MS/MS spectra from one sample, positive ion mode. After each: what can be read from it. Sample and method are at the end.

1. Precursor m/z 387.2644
83.059 5
84.044 13
101.071 3
129.065 13
130.050 64
131.054 7
132.081 8 C9H10N+
144.080 9 C10H10N+
146.059 30 C9H8NO+
147.075 16
159.092 37 C10H11N2+
160.096 4
170.060 5 C11H8NO+
188.070 100 C11H10NO2+ (C12H25NO lost)
189.073 11
205.096 6 C11H13N2O2+ (C12H22O lost)
256.263 8
257.267 3
Result: Tentative: N-Lauroyl Tryptophan (C23H34N2O3, [M+H]+), C(CC)CCCCCCCCC(=O)NC(Cc1c[nH]c2ccccc12)C(=O)O, or a close isomer. Branching and double-bond position are not determined by this spectrum. Eluted at 7.4 min.

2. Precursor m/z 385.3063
83.060 5 C4H7N2+
84.044 21 C4H6NO+
95.086 2 C7H11+
101.070 5 C4H9N2O+
102.055 2 C4H8NO2+
109.101 2 C8H13+
129.065 17 C5H9N2O2+
130.049 100 C5H8NO3+
131.053 7
147.076 24 C5H11N2O3+
148.079 2
239.237 1 C16H31O+ (C5H10N2O3 lost)
256.264 12 C16H34NO+ (C5H7NO3 lost)
257.267 2
Result: Neutral formula C21H40N2O4 ([M+H]+); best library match Gln-C16:0, SMILES CCCCCCCCCCCCCCCC(=O)NC(CCC(N)=O)C(=O)O. Branching and double-bond position are not determined by this spectrum. Eluted at 7.4 min.

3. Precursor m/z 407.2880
123.052 3 C4H8N2NaO+
124.036 3 C4H7NNaO2+
125.020 1 C4H6NaO3+
151.047 21 C5H8N2NaO2+
152.031 17 C5H7NNaO3+
153.034 1
169.058 26 C5H10N2NaO3+
170.061 1
260.233 1
338.235 1
356.247 1
362.273 1
363.275 1
389.276 1
390.264 4
391.264 1
407.288 100 precursor
Result: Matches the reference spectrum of Gln-C16:0. Formula C21H40N2O4, ion [M+Na]+, structure CCCCCCCCCCCCCCCC(=O)NC(CCC(N)=O)C(=O)O. Chain isomers are possible. Eluted at 7.4 min.

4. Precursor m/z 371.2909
81.070 4 C6H9+
83.086 3 C6H11+
85.101 6 C6H13+
87.055 28 C3H7N2O+
88.039 14 C3H6NO2+
95.085 10 C7H11+
98.023 4 C4H4NO2+
99.007 4 C4H3O3+
109.101 7 C8H13+
116.034 19 C4H6NO3+
123.117 4 C9H15+
133.060 100 C4H9N2O3+
134.063 5
239.237 18 C16H31O+ (C4H8N2O3 lost)
240.241 3
256.264 53 C16H34NO+ (C4H5NO3 lost)
257.267 10
354.265 13 C20H36NO4+ (NH3 lost)
Result: Level 2: C20H38N2O4 | [M+H]+ | CCCCCCCCCCCCCCCC(=O)NC(CC(N)=O)C(=O)O Chain, branch and double-bond positions are not determined. Eluted at 7.4 min.

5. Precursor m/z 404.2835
75.026 3
102.055 6 C4H8NO2+
131.016 1
149.027 23 C5H9O3S+
150.029 1
151.024 1
166.053 42 C5H12NO3S+
167.056 3
168.050 2
264.269 9 C18H34N+ (C3H8O4S lost)
265.272 1
294.279 24 C19H36NO+ (C2H6O3S lost)
295.283 5
340.285 100 C20H38NO3+ (CH4OS lost)
341.289 24
342.291 3
Result: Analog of Met-C16:0 (CCCCCCCCCCCCCCCC(=O)NC(CCSC)C(=O)O); mass difference +15.9949, +O. Formula C21H41NO4S, [M+H]+. The formula is firmer than the structure. Eluted at 7.5 min.

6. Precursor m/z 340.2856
81.069 1
83.086 1
85.101 2 C6H13+
95.085 1
97.066 1
97.096 1
98.059 1
102.056 1
109.103 2
135.116 1
209.081 1
264.270 30
265.274 6
266.276 1
294.279 49 C19H36NO+ (CH2O2 lost)
295.284 8
296.290 1
340.286 100 precursor
Result: Ion formula C20H38NO3+; adduct and structure open. Estimated probability 0.97. Eluted at 7.5 min.

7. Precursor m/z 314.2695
81.062 4
86.096 100 C5H12N+
87.099 5
95.085 13 C7H11+
97.065 4 C6H9O+
105.043 7
109.101 8 C8H13+
116.071 25 C5H10NO2+ (C13H26O lost)
117.073 6
132.102 41 C6H14NO2+ (C12H22O lost)
149.059 4
Result: Ion C18H36NO3+, likely [M+H]+ of C18H35NO3; structure open. Likely class: Carboxylic acids and derivatives. Estimated probability 0.94. Eluted at 7.5 min.
Structure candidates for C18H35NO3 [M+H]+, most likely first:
- 30% 2-(dodecanoylamino)-4-methylpentanoic acid, CCCCCCCCCCCC(=O)NC(CC(C)C)C(=O)O
- 70% other

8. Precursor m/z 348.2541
81.070 1
83.086 1
95.060 12
95.086 2 C7H11+
103.052 3
109.102 2 C8H13+
110.071 1
112.086 9
120.081 100 C8H10N+
121.085 9
131.048 4 C9H7O+
149.058 3
166.086 19 C9H12NO2+ (C12H22O lost)
167.088 2
Result: C21H33NO3, seen as [M+H]+. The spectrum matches N-Dodecanoylphenylalanine, CCCCCCCCCCCC(=O)NC(Cc1ccccc1)C(=O)O (MSI level 2). The spectrum does not place double bonds or branches. Eluted at 7.6 min.

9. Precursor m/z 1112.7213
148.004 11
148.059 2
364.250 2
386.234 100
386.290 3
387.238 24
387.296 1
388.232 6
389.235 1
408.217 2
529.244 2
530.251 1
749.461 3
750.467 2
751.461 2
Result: No confident match or formula. Eluted at 7.6 min.

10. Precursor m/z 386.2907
81.070 2 C6H9+
83.085 1 C6H11+
84.044 48 C4H6NO+
85.047 2
85.101 2 C6H13+
95.085 4 C7H11+
102.055 33 C4H8NO2+
103.058 2
109.100 3 C8H13+
130.049 100 C5H8NO3+
131.052 7
148.004 2
148.060 83 C5H10NO4+
149.063 5
150.065 1
239.238 1
Result: [M+H]+ of C21H39NO5; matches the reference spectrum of CCCCCCCCCCCCCCCC(=O)NC(CCC(=O)O)C(=O)O. Chain, branch and double-bond positions are not determined. Eluted at 7.6 min.

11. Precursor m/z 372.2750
81.070 3 C6H9+
83.086 2 C6H11+
85.101 4 C6H13+
88.039 34 C3H6NO2+
89.042 1
95.085 8 C7H11+
109.101 5 C8H13+
116.034 28 C4H6NO3+
117.036 2
123.117 1 C9H15+
134.045 100 C4H8NO4+
135.048 4
137.133 1 C10H17+
239.237 3 C16H31O+ (C4H7NO4 lost)
256.264 6
257.267 1
Result: Level 2: C20H37NO5 | [M+H]+ | C(=O)(CCCCCCCCCCCCCCC)NC(CC(=O)O)C(=O)O Chain isomers are possible. Eluted at 7.7 min.

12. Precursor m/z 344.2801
81.070 5 C6H9+
83.086 3 C6H11+
85.101 6 C6H13+
88.039 21 C3H6NO2+
95.085 13 C7H11+
96.089 2
97.101 2 C7H13+
106.049 100 C3H8NO3+
107.053 4
109.101 8 C8H13+
123.116 2 C9H15+
239.237 1 C16H31O+ (C3H7NO3 lost)
252.268 2 C17H34N+ (C2H4O4 lost)
280.264 4
326.270 8
327.267 2
Result: [M+H]+, C19H37NO4, CCCCCCCCCCCCCCCC(=O)NC(CO)C(=O)O, Ser-C16:0 [level 2] Chain, branch and double-bond positions are not determined. Eluted at 7.7 min.

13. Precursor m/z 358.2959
75.064 1
81.070 3 C6H9+
83.085 2 C6H11+
84.045 2 C4H6NO+
85.101 3 C6H13+
95.085 7 C7H11+
102.055 17 C4H8NO2+
103.058 1
109.101 4 C8H13+
120.065 100 C4H10NO3+
121.068 5
123.117 1 C9H15+
239.236 2 C16H31O+ (C4H9NO3 lost)
264.268 2 C18H34N+ (C2H6O4 lost)
294.279 5 C19H36NO+ (CH2O2 + H2O lost)
340.285 12 C20H38NO3+ (H2O lost)
341.285 3
Result: Putatively Thr-C16:0 (C20H39NO4, [M+H]+): CCCCCCCCCCCCCCCC(=O)NC(C(=O)O)C(C)O Chain isomers are possible. Eluted at 7.7 min.

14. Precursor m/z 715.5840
95.085 1
102.055 13 C4H8NO2+
109.101 1
120.065 100 C4H10NO3+
121.068 5
239.237 13 C16H31O+
240.240 2
312.291 2
322.275 2
340.285 38 C23H36N2+•
341.288 9
342.290 1
358.296 56 C20H40NO4+
359.299 13
360.303 2
Result: Ion formula C40H79N2O8+; adduct and structure open. Likely class: Carboxylic acids and derivatives. Estimated probability 0.99. Eluted at 7.7 min.

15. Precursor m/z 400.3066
85.101 1 C6H13+
95.085 2 C7H11+
98.060 45 C5H8NO+
99.063 3
109.101 1 C8H13+
116.070 28 C5H10NO2+
117.073 2
144.065 100 C6H10NO3+
145.068 8
162.076 41 C6H12NO4+
163.080 2
Result: [M+H]+ of aminoadipic acid-C16:0 (C22H41NO5); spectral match. CCCCCCCCCCCCCCCC(=O)NC(CCCC(=O)O)C(=O)O Branching and double-bond position are not determined by this spectrum. Eluted at 7.7 min.

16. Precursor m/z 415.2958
118.065 2 C8H8N+
130.064 6
132.081 7 C9H10N+
142.065 2 C10H8N+
143.074 1
144.080 5 C10H10N+
146.060 28 C9H8NO+
147.063 2
159.091 36 C10H11N2+
160.074 1
160.095 4
170.059 3 C11H8NO+
188.070 100 C11H10NO2+
189.074 12
190.077 1
205.098 8 C11H13N2O2+
369.288 3
Result: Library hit: Trp-C14:0; C25H38N2O3; [M+H]+; [nH]1cc(CC(NC(=O)CCCCCCCCCCCCC)C(=O)O)c2ccccc12. Chain isomers are possible. Eluted at 8.0 min.

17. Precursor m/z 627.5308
76.039 24 C2H6NO2+
81.070 2
83.085 3
85.101 4 C6H13+
95.085 9 C7H11+
97.101 3
109.101 7 C8H13+
123.116 6 C9H15+
137.132 4 C10H17+
151.148 2
221.226 4 C16H29+
239.237 56 C16H31O+
240.240 10
268.263 2
296.259 4 C18H34NO2+
314.269 100 C18H36NO3+
315.273 22
316.274 2
Result: Ion formula C36H71N2O6+; adduct and structure open. Estimated probability 1.00. Eluted at 8.0 min.

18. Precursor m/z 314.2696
76.039 76 C2H6NO2+
79.055 6
81.070 43 C6H9+
82.073 3
83.085 19 C6H11+
85.101 39 C6H13+
93.070 5 C7H9+
95.085 100 C7H11+
96.089 7
97.101 13 C7H13+
109.101 41 C8H13+
110.104 3
111.115 2
123.116 16 C9H15+ (C9H21NO3 lost)
137.133 5 C10H17+ (C8H19NO3 lost)
151.148 4 C11H19+ (C7H17NO3 lost)
165.164 2 C12H21+ (C6H15NO3 lost)
239.237 6 C16H31O+ (C2H5NO2 lost)
Result: N-palmitoylglycine, C18H35NO3, [M+H]+, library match (level 2). SMILES CCCCCCCCCCCCCCCC(=O)NCC(=O)O The spectrum does not place double bonds or branches. Eluted at 8.0 min.

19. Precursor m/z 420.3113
91.054 4 C7H7+
95.086 1 C7H11+
119.049 10 C8H7O+
123.044 16 C7H7O2+
124.047 1
136.075 100 C8H10NO+
137.078 10
147.044 11 C9H7O2+
148.047 1
165.055 64 C9H9O3+
166.058 7
182.081 38 C9H12NO3+
183.085 4
Result: Level 2: Tyr-C16:0 | C25H41NO4 | [M+H]+ | CCCCCCCCCCCCCCCC(=O)NC(Cc1ccc(O)cc1)C(=O)O Chain, branch and double-bond positions are not determined. Eluted at 8.0 min.

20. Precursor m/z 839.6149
136.075 33 C8H10NO+
137.078 3
165.055 18 C9H9O3+
166.058 2
182.081 100 C9H12NO3+
183.084 11
184.086 1
239.237 1
374.306 3
402.302 2
420.312 29 C28H40N2O+•
421.315 8
422.318 1
Result: Ion formula C50H83N2O8+; adduct and structure open. Likely class: Carboxylic acids and derivatives. Estimated probability 0.96. Eluted at 8.0 min.
Structure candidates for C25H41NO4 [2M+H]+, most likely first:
- 30% Tyr-C16:0, CCCCCCCCCCCCCCCC(=O)NC(Cc1ccc(O)cc1)C(=O)O
- 70% other

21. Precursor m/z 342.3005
81.070 2 C6H9+
83.085 1 C6H11+
85.101 4 C6H13+
86.060 100 C4H8NO+
87.044 22 C4H7O2+
87.063 6
95.086 7 C7H11+
104.070 23 C4H10NO2+
109.101 4 C8H13+
123.115 1
Result: [M+H]+ of GABA-C16:0 (C20H39NO3); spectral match. CCCCCCCCCCCCCCCC(=O)NCCCC(=O)O Branching and double-bond position are not determined by this spectrum. Eluted at 8.1 min.

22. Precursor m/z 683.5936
86.060 37 C4H8NO+
87.044 2
87.063 2
104.070 24 C4H10NO2+
105.073 1
239.237 4 C16H31O+
342.301 100 C23H38N2+•
343.304 23
344.307 3
Result: Ion formula C40H79N2O6+; adduct and structure open. Likely class: Carboxylic acids and derivatives. Estimated probability 0.99. Eluted at 8.1 min.

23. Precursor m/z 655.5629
81.069 1
83.085 2
85.101 3
90.055 83 C3H8NO2+
91.057 3
95.086 5 C7H11+
97.101 2
109.101 5 C8H13+
123.116 3
137.132 2
221.226 2
239.237 24
240.240 5
282.280 2
310.275 6
328.285 100 C19H38NO3+
329.288 22
330.292 3
Result: Ion formula C38H75N2O6+; adduct and structure open. Estimated probability 0.99. Eluted at 8.2 min.

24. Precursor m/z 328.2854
79.054 1
81.070 16 C6H9+
83.085 7 C6H11+
85.101 14 C6H13+
86.105 1
90.055 100 C3H8NO2+
91.058 3
93.070 3
95.085 37 C7H11+
96.088 3
97.101 4
109.101 17 C8H13+
110.104 1
111.115 1
123.117 6 C9H15+
137.132 2
151.148 1
239.238 2
Result: Ion formula C19H38NO3+; adduct and structure open. Estimated probability 1.00. Eluted at 8.2 min.

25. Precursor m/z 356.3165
95.084 2
100.076 100 C5H10NO+
101.062 6
101.079 10
102.054 4
118.087 7 C5H12NO2+
120.062 4
139.078 2
144.081 4
267.116 2
Result: Ion C21H42NO3+, likely [M+H]+ of C21H41NO3; structure open. Likely class: Carboxylic acids and derivatives. Estimated probability 0.98. Eluted at 8.2 min.

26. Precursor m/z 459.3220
130.064 35 C9H8N+
132.043 10
132.081 8 C9H10N+
148.076 6 C9H10NO+
157.075 54 C10H9N2+
158.060 46 C10H8NO+
159.062 6
159.092 38 C10H11N2+
160.095 4
175.086 95 C10H11N2O+
176.090 10
185.071 7 C11H9N2O+
186.054 5 C11H8NO2+
203.081 100 C11H11N2O2+
204.083 12
221.093 30
222.096 6
457.343 4
Result: Ion C27H43N2O4+, likely [M+H]+ of C27H42N2O4; structure open. Estimated probability 0.94. Eluted at 8.3 min.

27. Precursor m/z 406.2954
85.100 1
95.085 3
109.100 1
122.059 2
123.044 3
133.027 2
139.038 37 C7H7O3+
140.041 3
150.054 14 C8H8NO2+
151.039 100 C8H7O3+
152.042 9
166.052 1
168.065 15 C8H10NO3+
169.067 2
256.264 7
340.285 3
Result: Ion formula C24H40NO4+; adduct and structure open. Estimated probability 0.98. Eluted at 8.4 min.

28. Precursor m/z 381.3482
98.059 12 C5H8NO+
125.107 8 C7H13N2+
126.091 100 C7H12NO+
127.094 10
143.118 18 C7H15N2O+
144.082 1
144.120 2
296.293 2
310.310 3
381.350 3 precursor
Result: Ion C23H45N2O2+, likely [M+H]+ of C23H44N2O2; structure open. Estimated probability 0.92. Eluted at 8.4 min.
Structure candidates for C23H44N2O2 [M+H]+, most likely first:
- 21% CCCCCCCCCCCCCCCC(=O)NCCCN1CCCC1=O (in silico)
- 79% other

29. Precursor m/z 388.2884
95.085 5 C7H11+
102.055 10 C4H8NO2+
104.052 65 C4H10NS+
105.055 3
106.049 3
109.101 3 C8H13+
120.080 5
133.031 88 C5H9O2S+
134.034 6
135.027 4
150.058 100 C5H12NO2S+
151.061 7
152.054 5
264.268 3 C18H34N+ (C3H8O3S lost)
294.280 9 C19H36NO+ (C2H6O2S lost)
295.282 3
340.285 37 C20H38NO3+ (CH4S lost)
341.289 9
Result: Putatively Met-C16:0 (C21H41NO3S, [M+H]+): CCCCCCCCCCCCCCCC(=O)NC(CCSC)C(=O)O The spectrum does not place double bonds or branches. Eluted at 8.5 min.

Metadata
Acquired on: maXis
Method: LC-MS/MS positive mode, maXis Q-ToF
Material: synthetic N-acyl amide mixture from C16:0 fatty acid
Run type: standard
Project: Synthetic mixtures of acyl amides
Repository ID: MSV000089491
